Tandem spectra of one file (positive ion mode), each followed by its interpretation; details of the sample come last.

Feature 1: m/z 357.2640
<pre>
(81.0707 100) [C6H9+]
(95.0862 73) [C7H11+]
(123.1172 59) [C9H15+]
(321.2428 58) [C20H33O3+ (2 H2O lost)]
(97.1018 47) [C7H13+]
(69.0708 46) [C5H9+]
(303.2323 45) [C20H31O2+ (3 H2O lost)]
(93.0706 42) [C7H9+]
(121.1015 38) [C9H13+]
(139.1120 37) [C9H15O+]
(107.0860 34) [C8H11+]
(55.0551 32) [C4H7+]
(109.1019 29) [C8H13+]
(135.1171 29) [C10H15+]
(67.0551 28) [C5H7+]
(147.1169 27) [C11H15+]
(157.1223 24)
(153.1276 22) [C10H17O+]
</pre>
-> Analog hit: FA 18:1;O2 | [M+H]+ | delta +42.0106 | +C2H2O. 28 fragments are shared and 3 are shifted. So [M+H]+ of C20H36O5. Treat the relationship as a lead only. CE 27.5.

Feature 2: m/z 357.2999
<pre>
(339.2894 100) [C21H39O3+ (H2O lost)]
(95.0861 93) [C7H11+]
(69.0707 91) [C5H9+]
(265.2529 90) [C18H33O+ (C3H8O3 lost)]
(247.2422 87) [C18H31+]
(81.0706 84) [C6H9+]
(121.1014 83) [C9H13+]
(83.0863 75) [C6H11+]
(67.0551 69) [C5H7+]
(135.1170 62) [C10H15+]
(55.0551 60) [C4H7+]
(109.1016 52) [C8H13+]
(93.0705 50) [C7H9+]
(97.1019 44) [C7H13+]
(57.0709 40) [C4H9+]
(79.0550 38) [C6H7+]
(107.0861 34) [C8H11+]
(97.0652 29) [C6H9O+]
</pre>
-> [M+H]+ of MG 18:1, C21H40O4. CE 27.5.

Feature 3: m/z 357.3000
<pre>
(69.0707 100) [C5H9+]
(265.2525 97) [C18H33O+ (C3H8O3 lost)]
(95.0862 87) [C7H11+]
(121.1013 78) [C9H13+]
(81.0706 76) [C6H9+]
(55.0551 75) [C4H7+]
(67.0551 70) [C5H7+]
(83.0863 68) [C6H11+]
(247.2421 67) [C18H31+]
(339.2894 66) [C21H39O3+ (H2O lost)]
(135.1169 59) [C10H15+]
(93.0705 56) [C7H9+]
(97.1018 50) [C7H13+]
(109.1017 46) [C8H13+]
(107.0858 42) [C8H11+]
(57.0708 38) [C4H9+]
(79.0550 38) [C6H7+]
(88.0763 28)
</pre>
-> C21H40O4, seen as [M+H]+: MG 18:1. The chain is known only by its carbons and double bonds. CE 27.5.

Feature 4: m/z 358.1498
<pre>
(280.1180 100) [C14H18NO5+ (C2H6O3 lost)]
(358.1497 35) [precursor]
(236.1282 33) [C13H18NO3+]
(298.1288 19) [C14H20NO6+ (C2H4O2 lost)]
(194.0815 8) [C10H12NO3+]
(228.0502 6) [C9H10NO6+]
(136.0393 6) [C7H6NO2+]
(252.1231 5) [C13H18NO4+]
(238.0711 5) [C11H12NO5+]
(312.1444 4) [C15H22NO6+ (CH2O2 lost)]
(208.1333 4) [C12H18NO2+]
(193.0735 4)
(206.1184 4)
(192.0653 4)
(86.0971 4)
(234.1124 4)
(79.0549 4)
(150.0914 4)
</pre>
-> The ion is C16H24NO8+. CE 27.5.

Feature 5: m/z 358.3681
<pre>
(358.3680 100) [precursor]
(88.0764 14)
(70.0660 11)
(106.0868 7)
(340.3575 6) [C22H46NO+ (H2O lost)]
(57.0708 6) [C4H9+]
(102.0919 4)
(71.0864 3) [C5H11+]
(85.1020 1) [C6H13+]
(314.3415 1) [C20H44NO+ (C2H4O lost)]
(58.0659 1)
</pre>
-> The ion is C22H48NO2+. CE 27.5.

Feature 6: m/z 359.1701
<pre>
(197.1174 100) [C11H17O3+]
(107.0860 29) [C8H11+]
(133.1014 17) [C10H13+]
(179.1067 15) [C11H15O2+]
(167.1069 11) [C10H15O2+]
(85.0291 10) [C4H5O2+]
(151.1119 6) [C10H15O+]
(105.0704 6) [C8H9+]
(161.0965 5) [C11H13O+]
(93.0705 5) [C7H9+]
(119.0858 4) [C9H11+]
(121.1014 4) [C9H13+]
(69.0344 3)
(149.0963 3)
(86.0971 3)
(91.0548 2)
(97.0289 2)
(79.0551 2)
</pre>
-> Likely formula C17H26O8 ([M+H]+, ion C17H27O8+). CE 27.5.

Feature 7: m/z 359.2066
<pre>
(95.0861 100) [C7H11+]
(81.0706 97) [C6H9+]
(161.1327 65) [C12H17+]
(67.0551 53) [C5H7+]
(85.0291 50) [C4H5O2+]
(119.0859 45) [C9H11+]
(179.1432 44)
(81.0343 36) [C5H5O+]
(105.0704 35) [C8H9+]
(91.0549 35) [C7H7+]
(93.0705 32) [C7H9+]
(55.0552 29) [C4H7+]
(79.0550 29) [C6H7+]
(69.0707 28) [C5H9+]
(133.1014 26) [C10H13+]
(127.0392 26)
(97.0654 26) [C6H9O+]
(69.0344 25) [C4H5O+]
</pre>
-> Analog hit: Megastigm-5-en-4-one 9-glucoside | CC1=C(CCC(C)OC2OC(CO)C(O)C(O)C2O)C(C)(C)CCC1=O | [M+H]+ | delta -14.0157 | -CH2. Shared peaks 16, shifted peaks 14. Ion C18H31O7+, neutral C18H30O7. The formula is firmer than the structure. CE 27.5.

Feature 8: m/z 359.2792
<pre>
(81.0706 100) [C6H9+]
(95.0861 72) [C7H11+]
(123.1171 56) [C9H15+]
(149.1327 44) [C11H17+]
(305.2477 41) [C20H33O2+ (3 H2O lost)]
(107.0860 38) [C8H11+]
(93.0705 38) [C7H9+]
(69.0707 36) [C5H9+]
(121.1014 27) [C9H13+]
(109.1015 25) [C8H13+]
(67.0551 23) [C5H7+]
(111.0809 21) [C7H11O+]
(97.1017 20) [C7H13+]
(55.0551 19) [C4H7+]
(137.1326 19) [C10H17+]
(323.2573 14) [C20H35O3+ (2 H2O lost)]
(157.1225 14)
(135.1169 14) [C10H15+]
</pre>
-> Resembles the [M+H]+ spectrum of FA 18:1;O2 (m/z 315.2530); the precursor differs by +C2H4O. 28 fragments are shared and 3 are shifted. So [M+H]+ of C20H38O5. The scaffold is a hypothesis. CE 27.5.

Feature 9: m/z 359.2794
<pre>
(81.0706 100) [C6H9+]
(95.0862 84) [C7H11+]
(123.1172 58) [C9H15+]
(149.1327 45) [C11H17+]
(305.2476 43) [C20H33O2+ (3 H2O lost)]
(107.0860 42) [C8H11+]
(93.0706 38) [C7H9+]
(69.0707 38) [C5H9+]
(67.0551 28) [C5H7+]
(121.1015 27) [C9H13+]
(109.1017 26) [C8H13+]
(197.0447 25)
(97.1018 21) [C7H13+]
(137.1325 20) [C10H17+]
(55.0552 19) [C4H7+]
(85.0292 19)
(135.1170 17) [C10H15+]
(187.1333 16)
</pre>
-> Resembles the [M+H]+ spectrum of FA 18:1;O2 (m/z 315.2530); the precursor differs by +C2H4O. (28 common, 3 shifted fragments) Likely C20H38O5, observed as [M+H]+. The scaffold is a hypothesis. CE 27.5.

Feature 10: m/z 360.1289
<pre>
(163.0392 100) [C9H7O3+]
(181.0497 46) [C9H9O4+]
(85.0291 16) [C4H5O2+]
(135.0442 12) [C8H7O2+]
(145.0286 11) [C9H5O2+]
(117.0338 5) [C8H5O+]
(97.0290 5) [C5H5O2+]
(198.0483 5)
(145.0494 4) [C6H9O4+]
(127.0390 4) [C6H7O3+]
(165.0548 4)
(69.0345 3)
(197.0443 3)
(89.0391 3)
(86.0972 2)
(81.0343 2)
(61.0292 2)
(221.1172 2)
</pre>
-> Glucocaffeic acid, O=C(O)C=Cc1ccc(OC2OC(CO)C(O)C(O)C2O)c(O)c1 or a close isomer (C15H18O9, [M+NH4]+). Likely class: Organooxygen compounds. CE 27.5.
Candidates for C15H18O9 [M+NH4]+, with the chance of each: Glucocaffeic acid, O=C(O)C=Cc1ccc(OC2OC(CO)C(O)C(O)C2O)c(O)c1: 22%; Caffeic acid 3-glucoside, O=C(O)C=Cc1ccc(O)c(OC2OC(CO)C(O)C(O)C2O)c1: 21%; Caffeic acid hexoside, O=C(C=Cc1ccc(O)c(O)c1)OC1OC(CO)C(O)C(O)C1O: 11%; none of these: 46%

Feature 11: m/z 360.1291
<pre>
(163.0392 100) [C9H7O3+]
(181.0497 44) [C9H9O4+]
(135.0443 13) [C8H7O2+]
(145.0286 12) [C9H5O2+]
(117.0339 7) [C8H5O+]
(85.0291 6) [C4H5O2+]
(89.0393 3)
(131.0495 2)
(69.0343 2)
(337.0595 2)
(72.0815 2)
(86.0970 2)
(355.0711 2)
(107.0495 2)
(145.0495 2)
(180.0868 1)
(127.0393 1)
(97.0291 1)
</pre>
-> Glucocaffeic acid, O=C(O)C=Cc1ccc(OC2OC(CO)C(O)C(O)C2O)c(O)c1 or a close isomer (C15H18O9, [M+NH4]+). CE 27.5.
Candidates for C15H18O9 [M+NH4]+, with the chance of each: Glucocaffeic acid, O=C(O)C=Cc1ccc(OC2OC(CO)C(O)C(O)C2O)c(O)c1: 22%; Caffeic acid 3-glucoside, O=C(O)C=Cc1ccc(O)c(OC2OC(CO)C(O)C(O)C2O)c1: 21%; Caffeic acid hexoside, O=C(C=Cc1ccc(O)c(O)c1)OC1OC(CO)C(O)C(O)C1O: 11%; none of these: 46%

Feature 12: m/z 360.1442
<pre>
(208.0970 100) [C11H14NO3+]
(191.0704 79) [C11H11O3+]
(360.1440 63) [precursor]
(123.0443 35) [C7H7O2+]
(163.0756 19) [C10H11O2+]
(86.0972 18) [C5H12N+]
(85.0291 17) [C4H5O2+]
(190.0866 17) [C11H12NO2+]
(147.0443 16) [C9H7O2+]
(198.0479 16)
(197.0450 13) [C9H9O5+]
(72.0816 9) [C4H10N+]
(343.1177 9) [C19H19O6+ (NH3 lost)]
(173.0596 8) [C11H9O2+]
(165.0552 8) [C9H9O3+]
(127.0392 6) [C6H7O3+]
(325.1070 5) [C19H17O5+ (H2O + NH3 lost)]
(131.0493 5) [C9H7O+]
</pre>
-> The ion is C19H22NO6+. CE 27.5.

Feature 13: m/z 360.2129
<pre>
(86.0971 100) [C5H12N+]
(217.1547 11) [C10H21N2O3+]
(239.1391 11) [C12H19N2O3+]
(74.0608 10) [C3H8NO+]
(69.0708 7) [C5H9+]
(85.0291 5) [C4H5O2+]
(126.0552 4)
(127.0397 3)
(153.0183 3)
(104.0713 3)
(145.0496 3)
(56.0502 2)
(70.0659 2)
(84.0814 2)
(199.1330 2)
(257.1508 2)
(69.0343 2)
(97.0290 1)
</pre>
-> Likely formula C16H29N3O6 ([M+H]+, ion C16H30N3O6+). CE 27.5.

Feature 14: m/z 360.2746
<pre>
(71.0500 100) [C4H7O+]
(227.1643 66) [C13H23O3+]
(67.0551 63) [C5H7+]
(173.1176 59) [C9H17O3+]
(93.0705 56) [C7H9+]
(275.2007 56) [C18H27O2+ (CH11NO3 lost)]
(79.0549 53) [C6H7+]
(121.1015 53) [C9H13+]
(81.0705 47) [C6H9+]
(107.0860 42) [C8H11+]
(109.1016 40) [C8H13+]
(95.0860 28) [C7H11+]
(153.1275 26) [C10H17O+]
(69.0707 26) [C5H9+]
(189.1122 24) [C9H17O4+]
(55.0551 22) [C4H7+]
(105.0703 22) [C8H9+]
(91.0549 20) [C7H7+]
</pre>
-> Likely formula C19H34O5 ([M+NH4]+, ion C19H38NO5+). Likely class: Fatty Acyls. CE 27.5.

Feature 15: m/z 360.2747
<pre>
(173.1176 100) [C9H17O3+]
(71.0500 85) [C4H7O+]
(67.0551 79) [C5H7+]
(93.0705 78) [C7H9+]
(121.1014 73) [C9H13+]
(79.0549 65) [C6H7+]
(107.0861 60) [C8H11+]
(153.1274 59) [C10H17O+]
(109.1017 58) [C8H13+]
(275.2004 54) [C18H27O2+ (CH11NO3 lost)]
(81.0706 46) [C6H9+]
(69.0707 40) [C5H9+]
(55.0551 37) [C4H7+]
(95.0861 35) [C7H11+]
(97.1018 29) [C7H13+]
(189.1122 28) [C9H17O4+]
(105.0706 25) [C8H9+]
(91.0548 24) [C7H7+]
</pre>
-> Likely formula C19H34O5 ([M+NH4]+, ion C19H38NO5+). CE 27.5.

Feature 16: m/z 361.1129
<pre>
(199.0603 100) [C9H11O5+]
(85.0291 23) [C4H5O2+]
(163.0391 21) [C9H7O3+]
(181.0496 16) [C9H9O4+]
(97.0290 7) [C5H5O2+]
(69.0343 6) [C4H5O+]
(135.0441 6) [C8H7O2+]
(153.0549 5) [C8H9O3+]
(127.0393 5) [C6H7O3+]
(145.0496 5) [C6H9O4+]
(57.0344 4)
(61.0293 4)
(139.0388 4)
(107.0497 3)
(81.0341 3)
(273.1239 2)
(79.0548 2)
(99.0445 2)
</pre>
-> Likely formula C15H20O10 ([M+H]+, ion C15H21O10+). CE 27.5.

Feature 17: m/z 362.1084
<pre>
(200.0555 100) [C8H10NO5+]
(85.0291 25) [C4H5O2+]
(182.0450 24) [C8H8NO4+]
(165.0185 14) [C8H5O4+]
(163.0392 11) [C9H7O3+]
(69.0343 10) [C4H5O+]
(97.0290 7) [C5H5O2+]
(127.0392 6) [C6H7O3+]
(183.0290 5) [C8H7O5+]
(145.0499 5) [C6H9O4+]
(81.0342 4)
(164.0336 4)
(61.0294 4)
(109.0288 3)
(154.0501 3)
(155.0340 3)
(136.0396 3)
(137.0235 3)
</pre>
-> The ion is C14H20NO10+. CE 27.5.

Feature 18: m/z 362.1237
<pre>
(235.0756 100) [C16H11O2+]
(253.0863 88) [C16H13O3+]
(362.1230 83) [precursor]
(207.0806 67) [C15H11O+]
(299.0919 36) [C17H15O5+ (CH5NO2 lost)]
(239.0706 35) [C15H11O3+]
(316.1181 30) [C17H18NO5+ (CH2O2 lost)]
(281.0810 23) [C17H13O4+ (CH7NO3 lost)]
(183.0806 18) [C13H11O+]
(211.0758 16) [C14H11O2+]
(122.0274 15)
(70.0661 14) [C4H8N+]
(345.0964 11) [C18H17O7+ (NH3 lost)]
(179.0854 11) [C14H11+]
(86.0972 10) [C5H12N+]
(223.0756 10) [C15H11O2+]
(221.0598 9) [C15H9O2+]
(217.0655 7) [C16H9O+]
</pre>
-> The ion is C18H20NO7+. CE 27.5.

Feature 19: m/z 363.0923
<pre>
(201.0396 100) [C8H9O6+]
(183.0290 21) [C8H7O5+]
(85.0291 21) [C4H5O2+]
(165.0185 11) [C8H5O4+]
(127.0393 7) [C6H7O3+]
(69.0344 7) [C4H5O+]
(97.0290 7) [C5H5O2+]
(155.0340 5) [C7H7O4+]
(145.0496 4) [C6H9O4+]
(81.0343 4) [C5H5O+]
(137.0234 4)
(61.0293 3)
(109.0289 3)
(147.0076 3)
(91.0396 2)
(57.0343 1)
(99.0446 1)
(53.0393 1)
</pre>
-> Likely formula C14H18O11 ([M+H]+, ion C14H19O11+). CE 27.5.

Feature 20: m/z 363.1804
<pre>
(265.1072 100) [C14H17O5+ (C6H10O lost)]
(197.0446 65) [C9H9O5+]
(181.0497 34) [C9H9O4+]
(179.0341 23) [C9H7O4+]
(345.1695 18) [C20H25O5+ (H2O lost)]
(363.1789 15) [precursor]
(275.0921 15) [C15H15O5+ (C5H12O lost)]
(169.0493 15) [C8H9O4+]
(293.1022 15) [C15H17O6+ (C5H10 lost)]
(160.0395 11)
(81.0706 9) [C6H9+]
(223.0606 8) [C11H11O5+]
(95.0862 8) [C7H11+]
(151.0390 8) [C8H7O3+]
(163.0387 8) [C9H7O3+]
(221.0435 7)
(205.0502 6) [C11H9O4+]
(67.0550 6) [C5H7+]
</pre>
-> Likely formula C20H26O6 ([M+H]+, ion C20H27O6+). CE 27.5.

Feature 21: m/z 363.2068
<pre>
(176.1436 100) [C12H18N+]
(146.0602 46) [C9H8NO+]
(363.2069 32) [precursor]
(188.0708 31) [C11H10NO2+]
(118.0655 29) [C8H8N+]
(144.0810 11) [C10H10N+]
(170.0601 4)
(132.0810 3)
(142.0657 2)
(234.1493 2)
(143.0730 2)
(177.1471 2)
(117.0703 2)
(91.0547 1)
(115.0546 1)
(146.0966 1)
(216.1390 1)
</pre>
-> Ion formula probably C23H27N2O2+. CE 27.5.

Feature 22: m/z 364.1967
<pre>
(93.0705 100) [C7H9+]
(121.1015 43) [C9H13+]
(149.0963 31) [C10H13O+]
(167.1068 30) [C10H15O2+]
(91.0548 8) [C7H7+]
(79.0549 3) [C6H7+]
(105.0701 3) [C8H9+]
(81.0704 2) [C6H9+]
(95.0499 2) [C6H7O+]
(107.0860 2) [C8H11+]
(53.0394 2) [C4H5+]
(69.0342 1) [C4H5O+]
(85.0291 1) [C4H5O2+]
(105.0453 1)
(217.1089 1)
(55.0550 1) [C4H7+]
</pre>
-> Level 3: C16H26O8 | [M+NH4]+ | [(2S,3R,4S,5S,6R)-3,4,5-trihydroxy-6-(hydroxymethyl)oxan-2-yl] (2E,6E)-8-hydroxy-2,6-dimethylocta-2,6-dienoate or isomer | C(C)(=CCO)CCC=C(C)C(=O)OC1OC(CO)C(O)C(O)C1O. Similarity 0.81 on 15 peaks. CE 27.5.

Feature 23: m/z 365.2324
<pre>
(291.1956 100) [C18H27O3+ (C3H6O2 lost)]
(365.2325 57) [precursor]
(69.0707 45) [C5H9+]
(223.1330 31) [C13H19O3+]
(67.0551 28) [C5H7+]
(55.0551 26) [C4H7+]
(79.0550 24) [C6H7+]
(81.0706 22) [C6H9+]
(93.0704 17) [C7H9+]
(97.1018 16) [C7H13+]
(97.0290 16) [C5H5O2+]
(107.0859 15) [C8H11+]
(273.1849 15) [C18H25O2+ (C3H8O3 lost)]
(119.0860 14) [C9H11+]
(91.0548 13) [C7H7+]
(69.0344 13) [C4H5O+]
(95.0861 12) [C7H11+]
(125.0964 12) [C8H13O+]
</pre>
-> The ion is C21H33O5+. CE 27.5.

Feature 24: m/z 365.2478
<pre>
(365.2477 100) [precursor]
(119.0860 40) [C9H11+]
(105.0705 40) [C8H9+]
(173.1327 36) [C13H17+]
(131.0859 32) [C10H11+]
(93.0705 31) [C7H9+]
(145.1013 31) [C11H13+]
(157.1014 30) [C12H13+]
(347.2374 30) [C25H31O+ (H2O lost)]
(91.0550 26) [C7H7+]
(143.0855 25) [C11H11+]
(121.1017 25) [C9H13+]
(107.0861 25) [C8H11+]
(191.1431 25) [C13H19O+]
(95.0498 24) [C6H7O+]
(183.1169 23) [C14H15+]
(81.0707 22) [C6H9+]
(159.1174 19) [C12H15+]
</pre>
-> The ion is C25H33O2+. CE 27.5.

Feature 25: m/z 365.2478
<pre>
(365.2480 100) [precursor]
(105.0704 38) [C8H9+]
(347.2367 35) [C25H31O+ (H2O lost)]
(95.0498 35) [C6H7O+]
(119.0859 33) [C9H11+]
(157.1016 28) [C12H13+]
(121.1016 27) [C9H13+]
(93.0704 26) [C7H9+]
(145.1014 25) [C11H13+]
(81.0707 25) [C6H9+]
(91.0549 25) [C7H7+]
(107.0860 25) [C8H11+]
(143.0859 24) [C11H11+]
(183.1170 22) [C14H15+]
(207.1172 22) [C16H15+]
(131.0858 21) [C10H11+]
(171.1170 21) [C13H15+]
(169.1018 20) [C13H13+]
</pre>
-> The ion is C25H33O2+. CE 27.5.

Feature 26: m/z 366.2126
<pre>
(169.1224 100) [C10H17O2+]
(111.0808 96) [C7H11O+]
(187.1329 13) [C10H19O3+]
(55.0187 11) [C3H3O+]
(81.0706 10) [C6H9+]
(123.1171 9) [C9H15+]
(85.0291 9) [C4H5O2+]
(151.1118 8) [C10H15O+]
(95.0860 6) [C7H11+]
(93.0704 4)
(67.0549 3)
(133.1017 3)
(85.0654 3)
(97.0290 2)
(109.1014 2)
(136.0621 2)
(69.0343 2)
(83.0860 2)
</pre>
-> Likely formula C16H28O8 ([M+NH4]+, ion C16H32NO8+). CE 27.5.

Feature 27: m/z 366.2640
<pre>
(106.0504 100) [C3H8NO3+]
(60.0453 62) [C2H6NO+]
(88.0400 31) [C3H6NO2+]
(93.0705 12) [C7H9+]
(67.0551 12) [C5H7+]
(81.0707 11) [C6H9+]
(79.0549 10) [C6H7+]
(95.0861 8) [C7H11+]
(91.0548 8) [C7H7+]
(261.2217 6) [C18H29O+]
(107.0860 6) [C8H11+]
(121.1015 5) [C9H13+]
(55.0551 4) [C4H7+]
(109.1016 4) [C8H13+]
(119.0856 4)
(105.0704 4)
(184.0737 4)
(366.2621 4) [precursor]
</pre>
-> Likely formula C21H35NO4 ([M+H]+, ion C21H36NO4+). CE 27.5.

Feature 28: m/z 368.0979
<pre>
(206.0450 100) [C10H8NO4+]
(178.0500 59) [C9H8NO3+]
(132.0445 6) [C8H6NO+]
(85.0290 5) [C4H5O2+]
(69.0344 3)
(97.0290 2)
(145.0497 1)
(127.0394 1)
</pre>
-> The ion is C16H18NO9+. CE 27.5.

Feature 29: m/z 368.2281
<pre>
(145.1225 100) [C8H17O2+]
(109.1016 44) [C8H13+]
(99.0810 32) [C6H11O+]
(207.0655 29)
(85.0291 27) [C4H5O2+]
(189.1488 26) [C10H21O3+]
(71.0500 21) [C4H7O+]
(71.0864 20) [C5H11+]
(171.1384 16) [C10H19O2+]
(175.0395 12) [C10H7O3+]
(67.0552 11) [C5H7+]
(69.0344 11) [C4H5O+]
(97.0291 10) [C5H5O2+]
(76.0224 10)
(147.0444 9) [C9H7O2+]
(350.1046 8)
(83.0862 8) [C6H11+]
(119.0496 8) [C8H7O+]
</pre>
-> Likely formula C16H30O8 ([M+NH4]+, ion C16H34NO8+). CE 27.5.

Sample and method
Study organism: Pleuropterus multiflorus
Acquired on: Q Exactive
Title: Reference metabolome of Pleuropterus multiflorus, several tissues, redundant spectra removed
